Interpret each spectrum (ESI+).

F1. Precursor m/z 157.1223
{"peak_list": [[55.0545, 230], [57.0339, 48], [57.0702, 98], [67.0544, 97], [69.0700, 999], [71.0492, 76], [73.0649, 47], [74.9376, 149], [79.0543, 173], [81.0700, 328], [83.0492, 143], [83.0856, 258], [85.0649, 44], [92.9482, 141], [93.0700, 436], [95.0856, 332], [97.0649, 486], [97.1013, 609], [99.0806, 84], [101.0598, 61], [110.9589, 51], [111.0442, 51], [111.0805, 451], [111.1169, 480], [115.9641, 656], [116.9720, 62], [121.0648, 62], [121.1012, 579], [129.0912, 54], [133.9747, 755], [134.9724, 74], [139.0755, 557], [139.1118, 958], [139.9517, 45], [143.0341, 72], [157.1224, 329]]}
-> Likely formula C9H16O2 ([M+H]+, ion C9H17O2+). Likely class: Lactones. Confidence 0.93. RT = 34.9 min.
Chance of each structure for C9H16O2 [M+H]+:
Delta-nonalactone, CCCCC1CCCC(=O)O1 (10%)
Allyl hexanoate, C=CCOC(=O)CCCCC (8%)
Hept-trans-2-en-1-yl acetate, CCCCC=CCOC(C)=O (6%)
8-ethyloxocan-2-one, CCC1CCCCCC(=O)O1 (6%)
-Nonanolactone, CCCCCC1CCC(=O)O1 (5%)
not listed (65%)
Annotated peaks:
157.1224 = precursor
139.1118 = C9H15O+ (H2O lost)
129.0912 = C7H13O2+ (C2H4 lost)
121.1012 = C9H13+ (2 H2O lost)
111.1169 = C8H15+ (CH2O2 lost)
111.0805 = C7H11O+ (C2H6O lost)
101.0598 = C5H9O2+ (C4H8 lost)
99.0806 = C6H11O+ (C3H6O lost)
97.1013 = C7H13+ (C2H4O2 lost)
97.0649 = C6H9O+ (C3H8O lost)
95.0856 = C7H11+ (C2H6O2 lost)
93.0700 = C7H9+ (C2H8O2 lost)
85.0649 = C5H9O+ (C4H8O lost)
83.0856 = C6H11+ (C3H6O2 lost)
83.0492 = C5H7O+ (C4H10O lost)
81.0700 = C6H9+ (C3H8O2 lost)
79.0543 = C6H7+ (C3H10O2 lost)
73.0649 = C4H9O+ (C5H8O lost)
71.0492 = C4H7O+ (C5H10O lost)
69.0700 = C5H9+ (C4H8O2 lost)
67.0544 = C5H7+ (C4H10O2 lost)
57.0702 = C4H9+
57.0339 = C3H5O+
55.0545 = C4H7+

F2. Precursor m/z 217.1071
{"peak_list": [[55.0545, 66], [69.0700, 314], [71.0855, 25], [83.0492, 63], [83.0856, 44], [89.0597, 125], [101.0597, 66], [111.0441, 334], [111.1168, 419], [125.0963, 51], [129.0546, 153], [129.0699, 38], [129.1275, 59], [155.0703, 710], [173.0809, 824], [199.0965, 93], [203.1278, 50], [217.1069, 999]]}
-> Ion formula probably C10H17O5+. Confidence 0.82. RT = 34.9 min.
Annotated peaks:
217.1069 = precursor
199.0965 = C10H15O4+ (H2O lost)
173.0809 = C8H13O4+ (C2H4O lost)
155.0703 = C8H11O3+ (C2H6O2 lost)
129.1275 = C8H17O+ (C2O4 lost)
129.0546 = C6H9O3+ (C4H8O2 lost)
125.0963 = C8H13O+ (C2H4O4 lost)
111.1168 = C8H15+
111.0441 = C6H7O2+
101.0597 = C5H9O2+
89.0597 = C4H9O2+
83.0856 = C6H11+
83.0492 = C5H7O+
69.0700 = C5H9+
55.0545 = C4H7+

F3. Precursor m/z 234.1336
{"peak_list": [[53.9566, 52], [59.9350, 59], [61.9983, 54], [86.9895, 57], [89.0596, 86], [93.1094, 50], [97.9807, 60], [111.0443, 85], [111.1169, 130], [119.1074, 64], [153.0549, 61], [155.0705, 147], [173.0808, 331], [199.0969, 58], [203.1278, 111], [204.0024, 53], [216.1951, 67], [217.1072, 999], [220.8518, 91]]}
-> Composition C10H20NO5+; not identified further. Confidence 1.00. RT = 34.9 min.
Annotated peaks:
217.1072 = C10H17O5+ (NH3 lost)
199.0969 = C10H15O4+ (H2O + NH3 lost)
173.0808 = C8H13O4+ (C2H7NO lost)
155.0705 = C8H11O3+ (C2H9NO2 lost)
153.0549 = C8H9O3+ (C2H11NO2 lost)
119.1074 = C6H15O2+
111.1169 = C8H15+
111.0443 = C6H7O2+
89.0596 = C4H9O2+

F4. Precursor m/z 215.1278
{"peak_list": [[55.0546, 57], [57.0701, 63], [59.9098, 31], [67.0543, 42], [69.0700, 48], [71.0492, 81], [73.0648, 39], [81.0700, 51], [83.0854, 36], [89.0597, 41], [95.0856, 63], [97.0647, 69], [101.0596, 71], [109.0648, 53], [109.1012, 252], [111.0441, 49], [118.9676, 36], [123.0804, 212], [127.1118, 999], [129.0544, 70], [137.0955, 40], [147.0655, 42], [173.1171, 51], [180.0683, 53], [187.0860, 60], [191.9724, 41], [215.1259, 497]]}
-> Likely formula C11H18O4 ([M+H]+, ion C11H19O4+). Confidence 0.94. RT = 34.9 min.
Annotated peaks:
215.1259 = precursor
173.1171 = C9H17O3+ (C2H2O lost)
147.0655 = C6H11O4+ (C5H8 lost)
129.0544 = C6H9O3+ (C5H10O lost)
127.1118 = C8H15O+ (C3H4O3 lost)
123.0804 = C8H11O+ (C3H8O3 lost)
111.0441 = C6H7O2+
109.1012 = C8H13+
109.0648 = C7H9O+
101.0596 = C5H9O2+
97.0647 = C6H9O+
95.0856 = C7H11+
89.0597 = C4H9O2+
81.0700 = C6H9+
71.0492 = C4H7O+
69.0700 = C5H9+
67.0543 = C5H7+
57.0701 = C4H9+
55.0546 = C4H7+

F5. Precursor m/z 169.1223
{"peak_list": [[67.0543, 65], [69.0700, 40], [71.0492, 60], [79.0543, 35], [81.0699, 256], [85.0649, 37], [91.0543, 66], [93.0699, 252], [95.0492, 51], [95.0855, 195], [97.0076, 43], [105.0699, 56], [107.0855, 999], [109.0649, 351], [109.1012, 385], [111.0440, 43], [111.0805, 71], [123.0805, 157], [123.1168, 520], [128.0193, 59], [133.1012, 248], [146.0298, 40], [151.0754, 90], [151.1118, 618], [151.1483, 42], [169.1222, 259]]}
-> Composition C10H17O2+; not identified further. Confidence 1.00. RT = 34.9 min.
Annotated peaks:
169.1222 = precursor
151.1118 = C10H15O+ (H2O lost)
133.1012 = C10H13+ (2 H2O lost)
123.1168 = C9H15+ (CH2O2 lost)
123.0805 = C8H11O+ (C2H6O lost)
111.0805 = C7H11O+ (C3H6O lost)
111.0440 = C6H7O2+ (C4H10 lost)
109.1012 = C8H13+ (C2H4O2 lost)
109.0649 = C7H9O+ (C3H8O lost)
107.0855 = C8H11+ (C2H6O2 lost)
105.0699 = C8H9+ (C2H8O2 lost)
95.0855 = C7H11+ (C3H6O2 lost)
95.0492 = C6H7O+ (C4H10O lost)
93.0699 = C7H9+ (C3H8O2 lost)
91.0543 = C7H7+ (C3H10O2 lost)
81.0699 = C6H9+ (C4H8O2 lost)
71.0492 = C4H7O+ (C6H10O lost)
69.0700 = C5H9+
67.0543 = C5H7+

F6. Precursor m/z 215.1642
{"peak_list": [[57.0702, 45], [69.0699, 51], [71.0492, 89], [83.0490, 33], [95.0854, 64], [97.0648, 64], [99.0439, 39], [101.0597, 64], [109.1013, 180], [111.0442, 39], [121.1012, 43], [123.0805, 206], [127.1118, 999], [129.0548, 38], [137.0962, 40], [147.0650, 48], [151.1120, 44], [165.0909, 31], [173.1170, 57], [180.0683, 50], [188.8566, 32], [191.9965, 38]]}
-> Likely formula C12H22O3 ([M+H]+, ion C12H23O3+). Confidence 0.91. RT = 34.9 min.
Annotated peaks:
173.1170 = C9H17O3+ (C3H6 lost)
151.1120 = C10H15O+ (C2H8O2 lost)
137.0962 = C9H13O+ (C3H10O2 lost)
127.1118 = C8H15O+ (C4H8O2 lost)
121.1012 = C9H13+ (C3H10O3 lost)
109.1013 = C8H13+
101.0597 = C5H9O2+
97.0648 = C6H9O+
95.0854 = C7H11+
71.0492 = C4H7O+
69.0699 = C5H9+
57.0702 = C4H9+

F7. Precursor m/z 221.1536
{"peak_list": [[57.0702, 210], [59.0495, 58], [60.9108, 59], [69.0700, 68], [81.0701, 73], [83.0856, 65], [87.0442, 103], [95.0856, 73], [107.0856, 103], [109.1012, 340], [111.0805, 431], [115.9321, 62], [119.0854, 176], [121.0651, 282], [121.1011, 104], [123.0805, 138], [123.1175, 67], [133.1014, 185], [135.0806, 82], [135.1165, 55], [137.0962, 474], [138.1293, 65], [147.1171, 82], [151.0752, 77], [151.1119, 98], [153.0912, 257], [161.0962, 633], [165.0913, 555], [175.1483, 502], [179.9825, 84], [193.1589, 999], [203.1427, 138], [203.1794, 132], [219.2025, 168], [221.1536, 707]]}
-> Composition C14H21O2+; not identified further. Confidence 1.00. RT = 35.0 min.
Annotated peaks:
221.1536 = precursor
203.1427 = C14H19O+ (H2O lost)
193.1589 = C13H21O+ (CO lost)
175.1483 = C13H19+ (CH2O2 lost)
165.0913 = C10H13O2+ (C4H8 lost)
161.0962 = C11H13O+ (C3H8O lost)
153.0912 = C9H13O2+ (C5H8 lost)
151.1119 = C10H15O+ (C4H6O lost)
151.0752 = C9H11O2+ (C5H10 lost)
147.1171 = C11H15+ (C3H6O2 lost)
137.0962 = C9H13O+ (C5H8O lost)
135.1165 = C10H15+ (C4H6O2 lost)
135.0806 = C9H11O+ (C5H10O lost)
133.1014 = C10H13+ (C4H8O2 lost)
123.1175 = C9H15+ (C5H6O2 lost)
123.0805 = C8H11O+ (C6H10O lost)
121.1011 = C9H13+
121.0651 = C8H9O+
119.0854 = C9H11+
111.0805 = C7H11O+
109.1012 = C8H13+
107.0856 = C8H11+
95.0856 = C7H11+
87.0442 = C4H7O2+
83.0856 = C6H11+
81.0701 = C6H9+
69.0700 = C5H9+
59.0495 = C3H7O+
57.0702 = C4H9+

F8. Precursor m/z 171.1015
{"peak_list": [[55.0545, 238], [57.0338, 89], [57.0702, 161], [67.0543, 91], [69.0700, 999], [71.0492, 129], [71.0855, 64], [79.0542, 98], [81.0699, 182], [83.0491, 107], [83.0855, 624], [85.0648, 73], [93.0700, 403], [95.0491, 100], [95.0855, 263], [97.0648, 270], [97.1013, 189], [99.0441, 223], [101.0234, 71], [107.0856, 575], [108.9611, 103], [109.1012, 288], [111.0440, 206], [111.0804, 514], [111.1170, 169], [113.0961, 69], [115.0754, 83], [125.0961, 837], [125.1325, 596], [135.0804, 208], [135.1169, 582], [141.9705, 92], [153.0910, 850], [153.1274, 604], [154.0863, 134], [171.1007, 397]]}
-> Composition C9H15O3+; not identified further. Confidence 1.00. RT = 35.0 min.
Annotated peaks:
171.1007 = precursor
153.0910 = C9H13O2+ (H2O lost)
135.0804 = C9H11O+ (2 H2O lost)
125.0961 = C8H13O+ (CH2O2 lost)
115.0754 = C6H11O2+ (C3H4O lost)
113.0961 = C7H13O+ (C2H2O2 lost)
111.0804 = C7H11O+ (C2H4O2 lost)
111.0440 = C6H7O2+ (C3H8O lost)
109.1012 = C8H13+ (CH2O3 lost)
107.0856 = C8H11+ (CH2O2 + H2O lost)
101.0234 = C4H5O3+ (C5H10 lost)
99.0441 = C5H7O2+ (C4H8O lost)
97.1013 = C7H13+ (C2H2O3 lost)
97.0648 = C6H9O+ (C3H6O2 lost)
95.0855 = C7H11+ (C2H4O3 lost)
95.0491 = C6H7O+ (C3H8O2 lost)
93.0700 = C7H9+ (C2H6O3 lost)
85.0648 = C5H9O+ (C4H6O2 lost)
83.0855 = C6H11+ (C3H4O3 lost)
83.0491 = C5H7O+ (C4H8O2 lost)
81.0699 = C6H9+ (C3H6O3 lost)
79.0542 = C6H7+ (C3H8O3 lost)
71.0855 = C5H11+
71.0492 = C4H7O+
69.0700 = C5H9+
67.0543 = C5H7+
57.0702 = C4H9+
57.0338 = C3H5O+
55.0545 = C4H7+

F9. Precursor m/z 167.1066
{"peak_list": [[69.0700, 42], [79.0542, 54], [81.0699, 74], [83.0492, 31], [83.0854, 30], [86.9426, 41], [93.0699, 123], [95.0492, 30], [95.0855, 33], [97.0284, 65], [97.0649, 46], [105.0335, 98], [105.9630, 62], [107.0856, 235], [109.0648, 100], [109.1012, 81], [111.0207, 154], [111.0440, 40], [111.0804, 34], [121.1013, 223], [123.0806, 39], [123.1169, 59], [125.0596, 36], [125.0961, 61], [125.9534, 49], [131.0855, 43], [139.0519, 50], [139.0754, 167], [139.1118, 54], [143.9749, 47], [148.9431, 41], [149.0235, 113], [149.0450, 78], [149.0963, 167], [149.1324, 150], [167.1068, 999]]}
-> Composition C10H15O2+; not identified further. Confidence 1.00. RT = 35.0 min.
Annotated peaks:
167.1068 = precursor
149.0963 = C10H13O+ (H2O lost)
139.1118 = C9H15O+ (CO lost)
139.0754 = C8H11O2+ (C2H4 lost)
131.0855 = C10H11+ (2 H2O lost)
125.0961 = C8H13O+ (C2H2O lost)
125.0596 = C7H9O2+ (C3H6 lost)
123.1169 = C9H15+ (CO2 lost)
123.0806 = C8H11O+ (C2H4O lost)
121.1013 = C9H13+ (CH2O2 lost)
111.0804 = C7H11O+ (C3H4O lost)
111.0440 = C6H7O2+ (C4H8 lost)
109.1012 = C8H13+ (C2H2O2 lost)
109.0648 = C7H9O+ (C3H6O lost)
107.0856 = C8H11+ (C2H4O2 lost)
105.0335 = C7H5O+ (C3H10O lost)
97.0649 = C6H9O+ (C4H6O lost)
97.0284 = C5H5O2+ (C5H10 lost)
95.0855 = C7H11+ (C3H4O2 lost)
95.0492 = C6H7O+ (C4H8O lost)
93.0699 = C7H9+ (C3H6O2 lost)
83.0854 = C6H11+ (C4H4O2 lost)
83.0492 = C5H7O+ (C5H8O lost)
81.0699 = C6H9+ (C4H6O2 lost)
79.0542 = C6H7+ (C4H8O2 lost)
69.0700 = C5H9+ (C5H6O2 lost)

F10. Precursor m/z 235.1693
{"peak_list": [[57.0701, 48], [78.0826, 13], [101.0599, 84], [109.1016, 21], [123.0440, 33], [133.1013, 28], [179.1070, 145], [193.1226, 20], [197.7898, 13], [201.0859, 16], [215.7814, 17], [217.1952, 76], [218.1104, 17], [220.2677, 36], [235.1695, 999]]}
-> Likely formula C15H22O2 ([M+H]+, ion C15H23O2+). Confidence 0.97. RT = 35.0 min.
Chance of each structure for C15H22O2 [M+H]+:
3,5-Ditert-butyl-4-hydroxybenzaldehyde, CC(C)(C)c1cc(C=O)cc(C(C)(C)C)c1O (36%)
3,5-Di-tert-butylsalicylaldehyde, CC(C)(C)c1cc(C=O)c(O)c(C(C)(C)C)c1 (7%)
not listed (57%)
Annotated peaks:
235.1695 = precursor
193.1226 = C12H17O2+ (C3H6 lost)
179.1070 = C11H15O2+ (C4H8 lost)
133.1013 = C10H13+
123.0440 = C7H7O2+
109.1016 = C8H13+
101.0599 = C5H9O2+
57.0701 = C4H9+

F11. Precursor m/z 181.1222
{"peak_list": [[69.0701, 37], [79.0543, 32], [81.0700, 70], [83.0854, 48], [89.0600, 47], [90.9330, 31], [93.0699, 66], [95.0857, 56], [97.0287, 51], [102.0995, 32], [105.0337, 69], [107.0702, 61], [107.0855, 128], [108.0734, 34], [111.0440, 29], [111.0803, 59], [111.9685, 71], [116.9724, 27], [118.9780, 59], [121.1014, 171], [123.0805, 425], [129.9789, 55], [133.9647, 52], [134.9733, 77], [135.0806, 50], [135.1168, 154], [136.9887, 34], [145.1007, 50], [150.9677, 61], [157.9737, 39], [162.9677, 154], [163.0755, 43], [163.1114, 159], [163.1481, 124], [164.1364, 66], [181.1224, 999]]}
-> Composition C11H17O2+; not identified further. Confidence 1.00. RT = 35.1 min.
Chance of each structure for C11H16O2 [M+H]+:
Dihydroactinidiolide, CC1(C)CCCC2(C)OC(=O)C=C12 (9%)
4-[(Z)-hex-1-enyl]-2-methyl-2H-furan-5-one, CCCCC=CC1=CC(C)OC1=O (7%)
CC1=C(C)C2(C)CC(=O)OC2(C)C1 (7%)
5-(but-3-en-1-yl)-3-propylfuran-2(5H)-one, C=CCCC1C=C(CCC)C(=O)O1 (6%)
not listed (71%)
Annotated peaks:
181.1224 = precursor
163.1114 = C11H15O+ (H2O lost)
145.1007 = C11H13+ (2 H2O lost)
135.1168 = C10H15+ (CH2O2 lost)
135.0806 = C9H11O+ (C2H6O lost)
123.0805 = C8H11O+ (C3H6O lost)
121.1014 = C9H13+ (C2H4O2 lost)
111.0803 = C7H11O+ (C4H6O lost)
111.0440 = C6H7O2+ (C5H10 lost)
107.0855 = C8H11+ (C3H6O2 lost)
97.0287 = C5H5O2+ (C6H12 lost)
95.0857 = C7H11+ (C4H6O2 lost)
93.0699 = C7H9+ (C4H8O2 lost)
83.0854 = C6H11+ (C5H6O2 lost)
81.0700 = C6H9+
79.0543 = C6H7+
69.0701 = C5H9+

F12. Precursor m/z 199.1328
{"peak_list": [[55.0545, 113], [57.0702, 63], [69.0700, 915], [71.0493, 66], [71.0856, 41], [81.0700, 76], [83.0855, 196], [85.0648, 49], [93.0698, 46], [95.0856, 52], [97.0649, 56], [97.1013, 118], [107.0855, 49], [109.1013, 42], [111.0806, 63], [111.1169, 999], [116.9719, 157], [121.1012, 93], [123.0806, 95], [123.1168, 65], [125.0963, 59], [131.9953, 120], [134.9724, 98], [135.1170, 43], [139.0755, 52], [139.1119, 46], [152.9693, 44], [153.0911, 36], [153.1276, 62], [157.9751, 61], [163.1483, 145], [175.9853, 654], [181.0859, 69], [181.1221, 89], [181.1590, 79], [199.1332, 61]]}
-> Composition C11H19O3+; not identified further. Confidence 0.99. RT = 35.1 min.
Annotated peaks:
199.1332 = precursor
181.1221 = C11H17O2+ (H2O lost)
153.1276 = C10H17O+ (CH2O2 lost)
139.1119 = C9H15O+ (C2H4O2 lost)
139.0755 = C8H11O2+ (C3H8O lost)
135.1170 = C10H15+ (CH2O2 + H2O lost)
125.0963 = C8H13O+ (C3H6O2 lost)
123.1168 = C9H15+ (C2H4O3 lost)
123.0806 = C8H11O+ (C3H8O2 lost)
121.1012 = C9H13+ (C2H6O3 lost)
111.1169 = C8H15+ (C3H4O3 lost)
111.0806 = C7H11O+ (C4H8O2 lost)
109.1013 = C8H13+ (C3H6O3 lost)
107.0855 = C8H11+ (C3H8O3 lost)
97.1013 = C7H13+
97.0649 = C6H9O+
95.0856 = C7H11+
93.0698 = C7H9+
85.0648 = C5H9O+
83.0855 = C6H11+
81.0700 = C6H9+
71.0856 = C5H11+
71.0493 = C4H7O+
69.0700 = C5H9+
57.0702 = C4H9+
55.0545 = C4H7+

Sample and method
Listed for the study as a whole: Synechococcus, environmental samples
MS platform: Q Exactive HF
Preparation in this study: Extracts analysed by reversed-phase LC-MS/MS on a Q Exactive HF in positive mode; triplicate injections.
Method: positive mode LC-MS/MS, Q Exactive HF
Dataset: DOM Interlab-LCMS 2021 - Lab24
